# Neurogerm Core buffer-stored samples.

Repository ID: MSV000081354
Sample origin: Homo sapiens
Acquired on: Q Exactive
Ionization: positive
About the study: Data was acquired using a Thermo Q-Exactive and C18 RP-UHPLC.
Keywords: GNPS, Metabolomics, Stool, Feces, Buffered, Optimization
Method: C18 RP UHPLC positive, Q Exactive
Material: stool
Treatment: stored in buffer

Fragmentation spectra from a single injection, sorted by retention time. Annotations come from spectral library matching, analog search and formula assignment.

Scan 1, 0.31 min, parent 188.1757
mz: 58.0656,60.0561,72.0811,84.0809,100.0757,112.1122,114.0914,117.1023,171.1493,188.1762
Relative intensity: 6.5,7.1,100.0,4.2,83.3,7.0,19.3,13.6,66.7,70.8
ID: Level 2: N1-Acetylspermidine | C9H21N3O | [M+H]+ | CC(=O)NCCCNCCCCN. Belongs to Organic acids and derivatives > Carboximidic acids and derivatives.
Peaks:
- 188.1762 C9H22N3O+ precursor
- 171.1493 C9H19N2O+ (NH3 lost)
- 117.1023 C5H13N2O+ (*NCCCNC(C)=O)
- 114.0914 C6H12NO+ (C3H10N2 lost)
- 112.1122 C7H14N+ (C2H8N2O lost)
- 100.0757 C5H10NO+ (*CCCNC(C)=O)
- 84.0809 C5H10N+ (C4H12N2O lost)
- 72.0811 C4H10N+ (*CCCCN)
- 58.0656 C3H8N+ (C6H14N2O lost)

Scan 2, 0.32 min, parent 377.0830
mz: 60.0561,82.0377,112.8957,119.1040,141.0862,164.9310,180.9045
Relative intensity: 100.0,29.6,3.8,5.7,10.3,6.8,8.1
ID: Unknown.

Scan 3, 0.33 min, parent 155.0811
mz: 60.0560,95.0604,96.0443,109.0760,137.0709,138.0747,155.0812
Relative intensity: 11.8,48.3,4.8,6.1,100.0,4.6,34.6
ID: Likely formula C7H10N2O2 ([M+H]+, ion C7H11N2O2+). (p = 0.96).
Peaks:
- 155.0812 C7H11N2O2+ precursor
- 137.0709 C7H9N2O+ (H2O lost)
- 109.0760 C6H9N2+ (CH2O2 lost)
- 96.0443 C5H6NO+ (C2H5NO lost)
- 95.0604 C5H7N2+ (C2H4O2 lost)

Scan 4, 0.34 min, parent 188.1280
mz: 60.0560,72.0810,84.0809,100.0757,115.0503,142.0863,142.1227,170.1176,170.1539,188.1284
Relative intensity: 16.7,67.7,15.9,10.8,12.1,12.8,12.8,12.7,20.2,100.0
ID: Likely formula C9H17NO3 ([M+H]+, ion C9H18NO3+). (p = 0.86).
Peaks:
- 188.1284 C9H18NO3+ precursor
- 170.1176 C9H16NO2+ (H2O lost)
- 142.1227 C8H16NO+ (CH2O2 lost)
- 142.0863 C7H12NO2+ (C2H6O lost)
- 100.0757 C5H10NO+ (C4H8O2 lost)
- 84.0809 C5H10N+ (C4H8O3 lost)
- 72.0810 C4H10N+ (C5H8O3 lost)

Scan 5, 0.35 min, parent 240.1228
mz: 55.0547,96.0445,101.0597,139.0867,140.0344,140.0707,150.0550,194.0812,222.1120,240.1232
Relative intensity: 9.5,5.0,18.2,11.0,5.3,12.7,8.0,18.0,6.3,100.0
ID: Likely formula C12H17NO4 ([M+H]+, ion C12H18NO4+). (p = 0.70).
Peaks:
- 240.1232 C12H18NO4+ precursor
- 222.1120 C12H16NO3+ (H2O lost)
- 194.0812 C10H12NO3+ (C2H6O lost)
- 150.0550 C8H8NO2+ (C4H10O2 lost)
- 140.0707 C7H10NO2+ (C5H8O2 lost)
- 140.0344 C6H6NO3+ (C6H12O lost)
- 101.0597 C5H9O2+ (C7H9NO2 lost)
- 96.0445 C5H6NO+ (C7H12O3 lost)
- 55.0547 C4H7+ (C8H11NO4 lost)

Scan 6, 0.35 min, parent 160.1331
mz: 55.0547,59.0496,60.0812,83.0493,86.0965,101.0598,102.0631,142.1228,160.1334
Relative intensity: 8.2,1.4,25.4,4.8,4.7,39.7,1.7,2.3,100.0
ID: The ion is C8H18NO2+. (p = 1.00).
Peaks:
- 160.1334 C8H18NO2+ precursor
- 142.1228 C8H16NO+ (H2O lost)
- 101.0598 C5H9O2+ (C3H9N lost)
- 86.0965 C5H12N+ (C3H6O2 lost)
- 83.0493 C5H7O+ (C3H11NO lost)
- 60.0812 C3H10N+ (C5H8O2 lost)
- 55.0547 C4H7+ (C4H11NO2 lost)

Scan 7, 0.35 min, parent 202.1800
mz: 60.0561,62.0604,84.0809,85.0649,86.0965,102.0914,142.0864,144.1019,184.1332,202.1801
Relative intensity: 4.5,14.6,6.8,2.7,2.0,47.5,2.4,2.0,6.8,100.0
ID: Formula C11H23NO2, ion [M+H]+. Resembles 4-Hydroxy-1-(2-hydroxyethyl)-2,2,6,6-tetramethylpiperidine (CC1(C)CC(O)CC(C)(C)N1CCO) but not peak for peak; possibly an isomer.
Peaks:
- 202.1801 C11H24NO2+ precursor
- 102.0914 C5H12NO+ (C6H12O lost)
- 85.0649 C5H9O+ (C6H15NO lost)
- 84.0809 C5H10N+ (C6H14O2 lost)
- 62.0604 C2H8NO+ (C9H16O lost)

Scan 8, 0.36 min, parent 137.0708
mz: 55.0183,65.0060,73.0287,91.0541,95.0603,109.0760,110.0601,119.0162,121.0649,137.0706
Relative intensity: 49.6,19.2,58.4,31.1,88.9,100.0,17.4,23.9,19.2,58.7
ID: The ion is C7H9N2O+. (p = 0.99).
Peaks:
- 137.0706 C7H9N2O+ precursor
- 110.0601 C6H8NO+ (HCN lost)
- 109.0760 C6H9N2+ (CO lost)
- 95.0603 C5H7N2+ (C2H2O lost)
- 55.0183 C3H3O+ (C4H6N2 lost)

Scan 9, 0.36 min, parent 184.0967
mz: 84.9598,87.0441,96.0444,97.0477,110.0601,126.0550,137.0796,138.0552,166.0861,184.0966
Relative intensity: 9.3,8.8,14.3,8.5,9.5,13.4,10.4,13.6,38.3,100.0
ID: The ion is C9H14NO3+. (p = 0.99).
Peaks:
- 184.0966 C9H14NO3+ precursor
- 166.0861 C9H12NO2+ (H2O lost)
- 138.0552 C7H8NO2+ (C2H6O lost)
- 126.0550 C6H8NO2+ (C3H6O lost)
- 110.0601 C6H8NO+ (C3H6O2 lost)
- 96.0444 C5H6NO+ (C4H8O2 lost)
- 87.0441 C4H7O2+ (C5H7NO lost)

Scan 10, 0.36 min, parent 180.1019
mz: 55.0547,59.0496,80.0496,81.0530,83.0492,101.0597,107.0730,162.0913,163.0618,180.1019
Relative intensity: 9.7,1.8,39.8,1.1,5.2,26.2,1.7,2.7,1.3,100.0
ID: The ion is C10H14NO2+. (p = 1.00).
Peaks:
- 180.1019 C10H14NO2+ precursor
- 162.0913 C10H12NO+ (H2O lost)
- 101.0597 C5H9O2+ (C5H5N lost)
- 83.0492 C5H7O+ (C5H7NO lost)
- 80.0496 C5H6N+ (C5H8O2 lost)
- 59.0496 C3H7O+ (C7H7NO lost)
- 55.0547 C4H7+ (C6H7NO2 lost)

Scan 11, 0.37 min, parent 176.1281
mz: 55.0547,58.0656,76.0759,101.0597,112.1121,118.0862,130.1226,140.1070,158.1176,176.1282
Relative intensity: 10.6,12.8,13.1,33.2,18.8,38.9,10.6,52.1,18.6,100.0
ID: Likely formula C8H17NO3 ([M+H]+, ion C8H18NO3+). (p = 0.97).
Chance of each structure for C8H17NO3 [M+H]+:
- 5-(2-hydroxypropylamino)pentanoic acid, CC(O)CNCCCCC(=O)O: 0.33
- 5-(1-hydroxypropan-2-ylamino)pentanoic acid, CC(CO)NCCCCC(=O)O: 0.06
- not listed: 0.61
Peaks:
- 176.1282 C8H18NO3+ precursor
- 158.1176 C8H16NO2+ (H2O lost)
- 140.1070 C8H14NO+ (2 H2O lost)
- 130.1226 C7H16NO+ (CH2O2 lost)
- 118.0862 C5H12NO2+ (C3H6O lost)
- 112.1121 C7H14N+ (CH2O2 + H2O lost)
- 101.0597 C5H9O2+ (C3H9NO lost)
- 76.0759 C3H10NO+ (C5H8O2 lost)
- 58.0656 C3H8N+ (C5H10O3 lost)
- 55.0547 C4H7+ (C4H11NO3 lost)

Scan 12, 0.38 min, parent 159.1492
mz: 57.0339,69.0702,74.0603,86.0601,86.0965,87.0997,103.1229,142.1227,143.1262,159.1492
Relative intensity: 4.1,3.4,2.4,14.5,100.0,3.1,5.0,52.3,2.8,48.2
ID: C8H18N2O, seen as [M+H]+. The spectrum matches C3:0 Cadaverine, CCC(=O)NCCCCCN (MSI level 2).
Peaks:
- 159.1492 C8H19N2O+ precursor
- 142.1227 C8H16NO+ (NH3 lost)
- 103.1229 C5H15N2+ (*NCCCCCN)
- 86.0965 C5H12N+ (*CCCCCN)
- 86.0601 C4H8NO+ (*CNC(=O)CC)
- 74.0603 C3H8NO+ (C5H11N lost)
- 69.0702 C5H9+ (C3H10N2O lost)
- 57.0339 C3H5O+ (C5H14N2 lost)

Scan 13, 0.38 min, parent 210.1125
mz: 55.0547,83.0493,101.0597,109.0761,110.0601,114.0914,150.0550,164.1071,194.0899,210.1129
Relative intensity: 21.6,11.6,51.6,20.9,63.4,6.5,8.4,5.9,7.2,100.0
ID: The ion is C11H16NO3+. (p = 0.99).
Chance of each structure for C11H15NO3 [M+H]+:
- 5-(4-methyl-2-oxo-1-pyridinyl)pentanoic acid, Cc1ccn(CCCCC(=O)O)c(=O)c1: 0.06
- 5-(3-methyl-2-oxo-1-pyridinyl)pentanoic acid, Cc1cccn(CCCCC(=O)O)c1=O: 0.04
- not listed: 0.90
Peaks:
- 210.1129 C11H16NO3+ precursor
- 164.1071 C10H14NO+ (CH2O2 lost)
- 150.0550 C8H8NO2+ (C3H8O lost)
- 114.0914 C6H12NO+ (C5H4O2 lost)
- 110.0601 C6H8NO+ (C5H8O2 lost)
- 101.0597 C5H9O2+ (C6H7NO lost)
- 83.0493 C5H7O+ (C6H9NO2 lost)
- 55.0547 C4H7+ (C7H9NO3 lost)

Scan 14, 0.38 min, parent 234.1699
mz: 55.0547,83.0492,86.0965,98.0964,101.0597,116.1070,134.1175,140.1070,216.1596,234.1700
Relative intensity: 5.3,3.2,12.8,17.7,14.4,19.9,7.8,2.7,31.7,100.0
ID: Likely formula C11H23NO4 ([M+H]+, ion C11H24NO4+). (p = 0.98).
Chance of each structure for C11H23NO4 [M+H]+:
- CC(O)CN(CCCCC(=O)O)CC(C)O (in silico): 0.11
- not listed: 0.89
Peaks:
- 234.1700 C11H24NO4+ precursor
- 216.1596 C11H22NO3+ (H2O lost)
- 140.1070 C8H14NO+ (C3H10O3 lost)
- 134.1175 C6H16NO2+ (C5H8O2 lost)
- 116.1070 C6H14NO+ (C5H10O3 lost)
- 101.0597 C5H9O2+ (C6H15NO2 lost)
- 98.0964 C6H12N+ (C5H12O4 lost)
- 86.0965 C5H12N+ (C6H12O4 lost)
- 83.0492 C5H7O+ (C6H17NO3 lost)
- 55.0547 C4H7+ (C7H17NO4 lost)

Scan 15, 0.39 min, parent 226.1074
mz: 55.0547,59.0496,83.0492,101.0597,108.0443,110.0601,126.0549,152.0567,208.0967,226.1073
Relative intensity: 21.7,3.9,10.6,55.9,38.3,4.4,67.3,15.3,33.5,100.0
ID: Likely formula C11H15NO4 ([M+H]+, ion C11H16NO4+). (p = 0.85).
Peaks:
- 226.1073 C11H16NO4+ precursor
- 208.0967 C11H14NO3+ (H2O lost)
- 126.0549 C6H8NO2+ (C5H8O2 lost)
- 110.0601 C6H8NO+ (C5H8O3 lost)
- 108.0443 C6H6NO+ (C5H10O3 lost)
- 101.0597 C5H9O2+ (C6H7NO2 lost)
- 83.0492 C5H7O+ (C6H9NO3 lost)
- 59.0496 C3H7O+ (C8H9NO3 lost)
- 55.0547 C4H7+ (C7H9NO4 lost)

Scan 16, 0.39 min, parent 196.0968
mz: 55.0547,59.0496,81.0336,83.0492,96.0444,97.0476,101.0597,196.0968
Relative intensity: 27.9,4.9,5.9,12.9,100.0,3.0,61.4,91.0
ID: The ion is C10H14NO3+. (p = 0.99).
Chance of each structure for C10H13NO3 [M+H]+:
- 5-(4-oxo-1-pyridinyl)pentanoic acid, O=C(O)CCCCn1ccc(=O)cc1: 0.14
- O=C([O-])CCCC[n+]1cccc(O)c1 (in silico): 0.03
- not listed: 0.83
Peaks:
- 196.0968 C10H14NO3+ precursor
- 101.0597 C5H9O2+ (C5H5NO lost)
- 96.0444 C5H6NO+ (C5H8O2 lost)
- 83.0492 C5H7O+ (C5H7NO2 lost)
- 81.0336 C5H5O+ (C5H9NO2 lost)
- 59.0496 C3H7O+ (C7H7NO2 lost)
- 55.0547 C4H7+ (C6H7NO3 lost)

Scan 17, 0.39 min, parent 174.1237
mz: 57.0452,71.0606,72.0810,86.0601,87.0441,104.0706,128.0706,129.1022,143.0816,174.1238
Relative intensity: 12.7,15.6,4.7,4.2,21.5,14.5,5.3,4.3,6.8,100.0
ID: Likely formula C7H15N3O2 ([M+H]+, ion C7H16N3O2+). Likely class: Carboxylic acids and derivatives. (p = 0.92).
Chance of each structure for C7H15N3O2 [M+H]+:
- CN=C(NC)NCCCC(=O)O (in silico): 0.22
- not listed: 0.78
Peaks:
- 174.1238 C7H16N3O2+ precursor
- 143.0816 C6H11N2O2+ (CH5N lost)
- 129.1022 C6H13N2O+ (CH3NO lost)
- 128.0706 C6H10NO2+ (CH6N2 lost)
- 104.0706 C4H10NO2+ (C3H6N2 lost)
- 87.0441 C4H7O2+ (C3H9N3 lost)
- 86.0601 C4H8NO+ (C3H8N2O lost)
- 72.0810 C4H10N+ (C3H6N2O2 lost)
- 71.0606 C3H7N2+ (C4H9NO2 lost)
- 57.0452 C2H5N2+ (C5H11NO2 lost)

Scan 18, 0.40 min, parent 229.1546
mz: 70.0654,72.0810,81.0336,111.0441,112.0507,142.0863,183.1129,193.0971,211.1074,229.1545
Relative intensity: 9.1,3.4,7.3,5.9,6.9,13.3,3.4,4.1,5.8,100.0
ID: The ion is C11H21N2O3+. Another ion of the same compound would help confirm this. (p = 0.96).
Peaks:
- 229.1545 C11H21N2O3+ precursor
- 183.1129 C9H15N2O2+ (C2H6O lost)
- 142.0863 C7H12NO2+ (C4H9NO lost)
- 111.0441 C6H7O2+ (C5H14N2O lost)
- 81.0336 C5H5O+ (C6H16N2O2 lost)
- 72.0810 C4H10N+ (C7H11NO3 lost)
- 70.0654 C4H8N+ (C7H13NO3 lost)

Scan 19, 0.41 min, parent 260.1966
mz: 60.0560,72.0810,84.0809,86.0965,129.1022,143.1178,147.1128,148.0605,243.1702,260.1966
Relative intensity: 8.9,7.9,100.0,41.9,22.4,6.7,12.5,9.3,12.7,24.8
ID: Likely formula C12H25N3O3 ([M+H]+, ion C12H26N3O3+). Likely class: Carboxylic acids and derivatives. (p = 0.94).
Chance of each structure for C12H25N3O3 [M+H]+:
- isoleucyl-lysine, CCC(C)C(N)C(=O)NC(CCCCN)C(=O)O: 0.17
- leucyllysine, CC(C)CC(N)C(=O)NC(CCCCN)C(=O)O: 0.10
- H-Lys-Leu-OH, CC(C)CC(NC(=O)C(N)CCCCN)C(=O)O: 0.04
- Lysyl-Isoleucine, CCC(C)C(NC(=O)C(N)CCCCN)C(=O)O: 0.04
- not listed: 0.65
Peaks:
- 260.1966 C12H26N3O3+ precursor
- 243.1702 C12H23N2O3+ (NH3 lost)
- 147.1128 C6H15N2O2+ (C6H11NO lost)
- 143.1178 C7H15N2O+ (C5H11NO2 lost)
- 129.1022 C6H13N2O+ (C6H13NO2 lost)
- 86.0965 C5H12N+ (C7H14N2O3 lost)
- 84.0809 C5H10N+ (C7H16N2O3 lost)
- 72.0810 C4H10N+ (C8H16N2O3 lost)

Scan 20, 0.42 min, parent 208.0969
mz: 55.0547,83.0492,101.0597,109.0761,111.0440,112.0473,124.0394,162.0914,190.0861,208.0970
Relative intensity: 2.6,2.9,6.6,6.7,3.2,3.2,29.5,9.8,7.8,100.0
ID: The ion is C11H14NO3+. (p = 0.98) Possibly an in-source product of 15.
Peaks:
- 208.0970 C11H14NO3+ precursor
- 190.0861 C11H12NO2+ (H2O lost)
- 162.0914 C10H12NO+ (CH2O2 lost)
- 124.0394 C6H6NO2+ (C5H8O lost)
- 111.0440 C6H7O2+ (C5H7NO lost)
- 101.0597 C5H9O2+ (C6H5NO lost)
- 83.0492 C5H7O+ (C6H7NO2 lost)
- 55.0547 C4H7+ (C7H7NO3 lost)
